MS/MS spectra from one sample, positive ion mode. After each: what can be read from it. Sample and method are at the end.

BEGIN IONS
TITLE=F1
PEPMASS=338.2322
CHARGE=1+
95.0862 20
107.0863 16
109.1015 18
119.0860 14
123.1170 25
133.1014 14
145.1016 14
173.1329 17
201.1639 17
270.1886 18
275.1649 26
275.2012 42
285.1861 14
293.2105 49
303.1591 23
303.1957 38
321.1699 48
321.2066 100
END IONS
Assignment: C19H32NO4+; most likely C19H28O4 as [M+NH4]+. No structure assigned. Elutes at 9.3 min.
Peak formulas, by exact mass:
  95.0862 = C7H11+
  107.0863 = C8H11+
  109.1015 = C8H13+
  119.0860 = C9H11+
  123.1170 = C9H15+
  173.1329 = C13H17+
  201.1639 = C15H21+
  275.1649 = C17H23O3+ (loss of C2H9NO)
  275.2012 = C18H27O2+ (loss of CH5NO2)
  285.1861 = C19H25O2+ (loss of 2 H2O + NH3)
  303.1957 = C19H27O3+ (loss of H2O + NH3)
  321.2066 = C19H29O4+ (loss of NH3)

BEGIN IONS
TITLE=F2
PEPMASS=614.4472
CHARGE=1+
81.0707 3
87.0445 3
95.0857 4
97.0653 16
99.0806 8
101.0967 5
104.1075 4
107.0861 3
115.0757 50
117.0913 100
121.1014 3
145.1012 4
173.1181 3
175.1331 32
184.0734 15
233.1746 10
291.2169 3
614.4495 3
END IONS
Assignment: C30H64NO11+; most likely C30H60O11 as [M+NH4]+. No structure assigned. Elutes at 9.3 min.
Candidates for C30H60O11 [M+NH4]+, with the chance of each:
  0.14 CC(O)COC(C)COC(C)COC(C)COC(C)COC(C)COC(C)COC(C)COC(C)COCC1CO1 (in silico)
  0.03 CC(CO)OCC(C)OCC(C)OCC(C)OCC(C)OCC(C)OCC(C)OCC(C)OCC(C)OCC1CO1 (in silico)
  0.83 none of these
Peak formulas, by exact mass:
  97.0653 = C6H9O+
  99.0806 = C6H11O+
  101.0967 = C6H13O+
  115.0757 = C6H11O2+
  117.0913 = C6H13O2+
  175.1331 = C9H19O3+
  184.0734 = C9H12O4+•
  233.1746 = C12H25O4+
  614.4495 = precursor

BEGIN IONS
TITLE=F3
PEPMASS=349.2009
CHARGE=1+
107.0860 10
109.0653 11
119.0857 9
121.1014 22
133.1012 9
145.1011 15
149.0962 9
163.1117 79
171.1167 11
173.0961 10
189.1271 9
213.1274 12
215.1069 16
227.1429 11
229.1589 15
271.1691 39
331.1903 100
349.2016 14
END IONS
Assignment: The ion is C20H29O5+. Elutes at 9.4 min.
Peak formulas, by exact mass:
  107.0860 = C8H11+
  109.0653 = C7H9O+
  119.0857 = C9H11+
  121.1014 = C9H13+
  149.0962 = C10H13O+
  163.1117 = C11H15O+
  171.1167 = C13H15+
  173.0961 = C12H13O+
  189.1271 = C13H17O+
  213.1274 = C15H17O+
  215.1069 = C14H15O2+
  227.1429 = C16H19O+
  229.1589 = C16H21O+
  271.1691 = C18H23O2+ (loss of C2H6O3)
  331.1903 = C20H27O4+ (loss of H2O)
  349.2016 = precursor

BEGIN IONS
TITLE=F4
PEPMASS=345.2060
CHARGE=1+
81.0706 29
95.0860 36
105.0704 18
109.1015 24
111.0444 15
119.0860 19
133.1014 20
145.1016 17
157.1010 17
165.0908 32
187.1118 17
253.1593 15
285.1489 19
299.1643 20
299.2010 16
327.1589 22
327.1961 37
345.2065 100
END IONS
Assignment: The ion is C21H29O4+. Elutes at 9.4 min.
Peak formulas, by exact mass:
  81.0706 = C6H9+
  95.0860 = C7H11+
  105.0704 = C8H9+
  109.1015 = C8H13+
  111.0444 = C6H7O2+
  119.0860 = C9H11+
  157.1010 = C12H13+
  165.0908 = C10H13O2+
  187.1118 = C13H15O+
  253.1593 = C18H21O+ (loss of C3H8O3)
  285.1489 = C18H21O3+ (loss of C3H8O)
  299.1643 = C19H23O3+ (loss of C2H6O)
  299.2010 = C20H27O2+ (loss of CH2O2)
  327.1961 = C21H27O3+ (loss of H2O)
  345.2065 = precursor

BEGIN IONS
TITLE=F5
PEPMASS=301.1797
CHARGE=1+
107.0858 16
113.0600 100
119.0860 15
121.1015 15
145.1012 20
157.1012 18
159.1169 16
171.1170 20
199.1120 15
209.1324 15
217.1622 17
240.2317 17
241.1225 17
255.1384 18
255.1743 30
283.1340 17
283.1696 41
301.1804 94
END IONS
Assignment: The ion is C19H25O3+. Elutes at 9.4 min.
Peak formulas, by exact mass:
  107.0858 = C8H11+
  113.0600 = C6H9O2+
  119.0860 = C9H11+
  121.1015 = C9H13+
  157.1012 = C12H13+
  159.1169 = C12H15+
  171.1170 = C13H15+
  199.1120 = C14H15O+
  209.1324 = C16H17+ (loss of C3H8O3)
  241.1225 = C16H17O2+ (loss of C3H8O)
  255.1384 = C17H19O2+ (loss of C2H6O)
  255.1743 = C18H23O+ (loss of CH2O2)
  283.1696 = C19H23O2+ (loss of H2O)
  301.1804 = precursor

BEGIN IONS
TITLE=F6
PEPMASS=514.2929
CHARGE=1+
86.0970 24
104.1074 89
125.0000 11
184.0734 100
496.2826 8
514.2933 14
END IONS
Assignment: lysophosphatidylcholine; LPC 18:5; C26H44NO7P; [M+H]+. Elutes at 9.4 min.
Peak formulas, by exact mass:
  86.0970 = C5H12N+
  104.1074 = C5H14NO+
  125.0000 = C2H6O4P+
  184.0734 = C5H15NO4P+
  496.2826 = C26H43NO6P+ (loss of H2O)
  514.2933 = precursor

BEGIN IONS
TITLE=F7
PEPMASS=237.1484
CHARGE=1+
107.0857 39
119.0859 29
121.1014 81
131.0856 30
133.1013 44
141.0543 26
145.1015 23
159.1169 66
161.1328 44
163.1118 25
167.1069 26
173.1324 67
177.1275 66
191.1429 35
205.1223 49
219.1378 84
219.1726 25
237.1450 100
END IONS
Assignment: Not annotated. Elutes at 9.4 min.

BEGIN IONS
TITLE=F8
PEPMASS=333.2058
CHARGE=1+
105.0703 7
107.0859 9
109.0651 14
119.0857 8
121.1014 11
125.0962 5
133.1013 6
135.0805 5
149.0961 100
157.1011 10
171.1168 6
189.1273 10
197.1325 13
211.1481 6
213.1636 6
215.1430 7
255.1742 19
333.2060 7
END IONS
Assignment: The ion is C20H29O4+. Elutes at 9.5 min.
Peak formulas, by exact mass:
  105.0703 = C8H9+
  107.0859 = C8H11+
  109.0651 = C7H9O+
  119.0857 = C9H11+
  121.1014 = C9H13+
  125.0962 = C8H13O+
  135.0805 = C9H11O+
  149.0961 = C10H13O+
  157.1011 = C12H13+
  171.1168 = C13H15+
  189.1273 = C13H17O+
  197.1325 = C15H17+
  211.1481 = C16H19+
  213.1636 = C16H21+
  215.1430 = C15H19O+
  255.1742 = C18H23O+ (loss of C2H6O3)
  333.2060 = precursor

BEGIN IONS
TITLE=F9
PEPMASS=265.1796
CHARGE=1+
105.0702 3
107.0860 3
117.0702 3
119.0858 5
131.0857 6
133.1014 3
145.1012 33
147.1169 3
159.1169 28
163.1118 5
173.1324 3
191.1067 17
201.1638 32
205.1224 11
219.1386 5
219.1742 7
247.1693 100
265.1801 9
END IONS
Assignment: C16H25O3+; most likely C16H24O3 as [M+H]+. No structure assigned. Elutes at 9.5 min.
Peak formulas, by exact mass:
  119.0858 = C9H11+
  131.0857 = C10H11+
  159.1169 = C12H15+
  163.1118 = C11H15O+
  191.1067 = C12H15O2+ (loss of C4H10O)
  201.1638 = C15H21+ (loss of CH2O2 + H2O)
  205.1224 = C13H17O2+ (loss of C3H8O)
  219.1386 = C14H19O2+ (loss of C2H6O)
  219.1742 = C15H23O+ (loss of CH2O2)
  247.1693 = C16H23O2+ (loss of H2O)
  265.1801 = precursor

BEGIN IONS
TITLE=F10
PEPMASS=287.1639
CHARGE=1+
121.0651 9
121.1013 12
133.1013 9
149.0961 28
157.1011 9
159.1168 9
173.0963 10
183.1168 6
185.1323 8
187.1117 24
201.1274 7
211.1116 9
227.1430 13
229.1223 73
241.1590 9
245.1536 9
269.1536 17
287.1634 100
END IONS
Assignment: No annotation. Elutes at 9.5 min.

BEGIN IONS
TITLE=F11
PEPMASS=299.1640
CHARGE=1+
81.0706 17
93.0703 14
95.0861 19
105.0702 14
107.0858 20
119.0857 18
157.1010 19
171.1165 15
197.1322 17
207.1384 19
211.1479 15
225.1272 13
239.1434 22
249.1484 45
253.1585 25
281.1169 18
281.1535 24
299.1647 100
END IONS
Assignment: The ion is C19H23O3+. Elutes at 9.5 min.
Peak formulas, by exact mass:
  81.0706 = C6H9+
  93.0703 = C7H9+
  95.0861 = C7H11+
  105.0702 = C8H9+
  107.0858 = C8H11+
  119.0857 = C9H11+
  157.1010 = C12H13+
  171.1165 = C13H15+
  197.1322 = C15H17+
  207.1384 = C13H19O2+ (loss of C6H4O)
  211.1479 = C16H19+ (loss of C3H4O3)
  225.1272 = C16H17O+ (loss of C3H6O2)
  239.1434 = C17H19O+ (loss of C2H4O2)
  249.1484 = C15H21O3+ (loss of C4H2)
  253.1585 = C18H21O+ (loss of CH2O2)
  281.1535 = C19H21O2+ (loss of H2O)
  299.1647 = precursor

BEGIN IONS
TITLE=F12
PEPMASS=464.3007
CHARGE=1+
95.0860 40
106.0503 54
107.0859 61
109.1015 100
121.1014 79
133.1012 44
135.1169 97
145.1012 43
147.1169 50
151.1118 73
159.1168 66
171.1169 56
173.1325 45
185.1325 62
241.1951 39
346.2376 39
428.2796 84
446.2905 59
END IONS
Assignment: The ion is C26H42NO6+. Elutes at 9.5 min.
Peak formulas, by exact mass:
  95.0860 = C7H11+
  106.0503 = C3H8NO3+
  107.0859 = C8H11+
  109.1015 = C8H13+
  121.1014 = C9H13+
  135.1169 = C10H15+
  147.1169 = C11H15+
  151.1118 = C10H15O+
  159.1168 = C12H15+
  171.1169 = C13H15+
  173.1325 = C13H17+
  185.1325 = C14H17+
  241.1951 = C18H25+
  346.2376 = C21H32NO3+
  428.2796 = C26H38NO4+ (loss of 2 H2O)
  446.2905 = C26H40NO5+ (loss of H2O)

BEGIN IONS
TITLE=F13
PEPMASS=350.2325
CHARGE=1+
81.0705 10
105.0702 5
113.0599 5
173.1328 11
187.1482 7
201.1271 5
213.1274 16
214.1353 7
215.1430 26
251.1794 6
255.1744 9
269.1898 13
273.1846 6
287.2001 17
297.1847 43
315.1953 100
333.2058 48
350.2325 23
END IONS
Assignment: C20H32NO4+; most likely C20H28O4 as [M+NH4]+. No structure assigned. Elutes at 9.5 min.
Peak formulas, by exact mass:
  81.0705 = C6H9+
  105.0702 = C8H9+
  113.0599 = C6H9O2+
  173.1328 = C13H17+
  187.1482 = C14H19+
  201.1271 = C14H17O+
  215.1430 = C15H19O+
  251.1794 = C19H23+ (loss of CH9NO4)
  255.1744 = C18H23O+ (loss of C2H9NO3)
  269.1898 = C19H25O+ (loss of CH7NO3)
  297.1847 = C20H25O2+ (loss of 2 H2O + NH3)
  315.1953 = C20H27O3+ (loss of H2O + NH3)
  333.2058 = C20H29O4+ (loss of NH3)
  350.2325 = precursor

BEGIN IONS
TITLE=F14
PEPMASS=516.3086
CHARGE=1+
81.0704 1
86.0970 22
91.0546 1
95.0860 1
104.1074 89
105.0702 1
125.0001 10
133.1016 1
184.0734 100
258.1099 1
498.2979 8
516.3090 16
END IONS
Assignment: Level 3: LPC 18:4 | C26H46NO7P | [M+H]+. Elutes at 9.5 min.
Peak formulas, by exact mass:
  86.0970 = C5H12N+
  104.1074 = C5H14NO+
  125.0001 = C2H6O4P+
  184.0734 = C5H15NO4P+
  498.2979 = C26H45NO6P+ (loss of H2O)
  516.3090 = precursor

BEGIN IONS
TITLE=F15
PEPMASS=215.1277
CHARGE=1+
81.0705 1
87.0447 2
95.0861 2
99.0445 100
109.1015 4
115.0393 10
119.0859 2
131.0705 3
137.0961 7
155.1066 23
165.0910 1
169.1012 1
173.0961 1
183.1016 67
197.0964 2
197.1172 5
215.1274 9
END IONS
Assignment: C11H19O4+; most likely C11H18O4 as [M+H]+. No structure assigned. Likely class: Keto acids and derivatives. Elutes at 9.5 min.
Candidates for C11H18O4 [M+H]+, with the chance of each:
  0.18 methyl 4,6-dioxodecanoate, CCCCC(=O)CC(=O)CCC(=O)OC
  0.03 methyl 6,9-dioxodecanoate, COC(=O)CCCCC(=O)CCC(C)=O
  0.79 none of these
Peak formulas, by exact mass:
  99.0445 = C5H7O2+
  115.0393 = C5H7O3+
  137.0961 = C9H13O+ (loss of C2H6O3)
  155.1066 = C9H15O2+ (loss of C2H4O2)
  183.1016 = C10H15O3+ (loss of CH4O)
  197.1172 = C11H17O3+ (loss of H2O)
  215.1274 = precursor

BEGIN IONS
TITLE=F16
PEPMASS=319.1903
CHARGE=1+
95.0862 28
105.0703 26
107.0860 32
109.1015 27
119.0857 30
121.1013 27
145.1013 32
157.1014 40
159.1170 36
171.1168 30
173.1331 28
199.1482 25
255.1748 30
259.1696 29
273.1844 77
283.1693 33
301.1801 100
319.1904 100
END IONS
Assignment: The ion is C19H27O4+. Elutes at 9.5 min.
Peak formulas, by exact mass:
  95.0862 = C7H11+
  105.0703 = C8H9+
  107.0860 = C8H11+
  109.1015 = C8H13+
  119.0857 = C9H11+
  121.1013 = C9H13+
  157.1014 = C12H13+
  159.1170 = C12H15+
  171.1168 = C13H15+
  173.1331 = C13H17+
  199.1482 = C15H19+
  255.1748 = C18H23O+ (loss of CH2O2 + H2O)
  259.1696 = C17H23O2+ (loss of C2H4O2)
  283.1693 = C19H23O2+ (loss of 2 H2O)
  301.1801 = C19H25O3+ (loss of H2O)
  319.1904 = precursor

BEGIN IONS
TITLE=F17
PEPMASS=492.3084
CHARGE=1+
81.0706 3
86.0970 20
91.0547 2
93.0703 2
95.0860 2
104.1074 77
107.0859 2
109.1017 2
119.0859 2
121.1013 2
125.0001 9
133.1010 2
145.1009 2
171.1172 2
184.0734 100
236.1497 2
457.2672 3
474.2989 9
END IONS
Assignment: LPC 16:2, C24H46NO7P, [M+H]+; lysophosphatidylcholine by its class-specific fragments. Double-bond position and branching are not determined. Elutes at 9.6 min.
Peak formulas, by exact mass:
  86.0970 = C5H12N+
  104.1074 = C5H14NO+
  125.0001 = C2H6O4P+
  184.0734 = C5H15NO4P+
  474.2989 = C24H45NO6P+ (loss of H2O)

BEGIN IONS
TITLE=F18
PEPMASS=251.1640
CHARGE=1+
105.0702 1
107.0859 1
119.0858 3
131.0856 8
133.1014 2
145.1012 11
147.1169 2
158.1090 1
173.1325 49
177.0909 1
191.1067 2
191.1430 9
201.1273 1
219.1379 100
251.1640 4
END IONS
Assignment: The ion is C15H23O3+. Elutes at 9.6 min.
Peak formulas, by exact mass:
  131.0856 = C10H11+
  173.1325 = C13H17+ (loss of C2H6O3)
  191.1430 = C13H19O+ (loss of C2H4O2)
  219.1379 = C14H19O2+ (loss of CH4O)
  251.1640 = precursor

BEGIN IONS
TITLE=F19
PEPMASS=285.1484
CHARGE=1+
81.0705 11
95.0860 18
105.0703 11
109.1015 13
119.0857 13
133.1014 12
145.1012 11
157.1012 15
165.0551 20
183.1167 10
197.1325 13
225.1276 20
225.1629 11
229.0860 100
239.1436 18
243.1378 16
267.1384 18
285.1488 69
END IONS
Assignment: The ion is C18H21O3+. Elutes at 9.6 min.
Peak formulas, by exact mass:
  81.0705 = C6H9+
  95.0860 = C7H11+
  105.0703 = C8H9+
  109.1015 = C8H13+
  119.0857 = C9H11+
  157.1012 = C12H13+
  165.0551 = C9H9O3+
  183.1167 = C14H15+
  197.1325 = C15H17+ (loss of C3H4O3)
  225.1276 = C16H17O+ (loss of C2H4O2)
  229.0860 = C14H13O3+ (loss of C4H8)
  239.1436 = C17H19O+ (loss of CH2O2)
  243.1378 = C16H19O2+ (loss of C2H2O)
  267.1384 = C18H19O2+ (loss of H2O)
  285.1488 = precursor

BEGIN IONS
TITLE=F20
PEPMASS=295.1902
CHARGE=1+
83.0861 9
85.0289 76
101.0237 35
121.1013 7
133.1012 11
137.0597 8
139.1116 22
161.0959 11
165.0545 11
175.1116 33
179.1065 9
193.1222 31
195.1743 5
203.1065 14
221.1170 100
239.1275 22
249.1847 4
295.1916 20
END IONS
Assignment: C17H27O4+; most likely C17H26O4 as [M+H]+. No structure assigned. Elutes at 9.6 min.
Peak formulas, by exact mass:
  83.0861 = C6H11+
  85.0289 = C4H5O2+
  101.0237 = C4H5O3+
  121.1013 = C9H13+
  137.0597 = C8H9O2+
  139.1116 = C9H15O+
  161.0959 = C11H13O+
  165.0545 = C9H9O3+
  175.1116 = C12H15O+
  179.1065 = C11H15O2+
  193.1222 = C12H17O2+
  195.1743 = C13H23O+
  221.1170 = C13H17O3+ (loss of C4H10O)
  295.1916 = precursor

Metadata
Source given for the study: environmental samples
Acquired on: Q Exactive
Preparation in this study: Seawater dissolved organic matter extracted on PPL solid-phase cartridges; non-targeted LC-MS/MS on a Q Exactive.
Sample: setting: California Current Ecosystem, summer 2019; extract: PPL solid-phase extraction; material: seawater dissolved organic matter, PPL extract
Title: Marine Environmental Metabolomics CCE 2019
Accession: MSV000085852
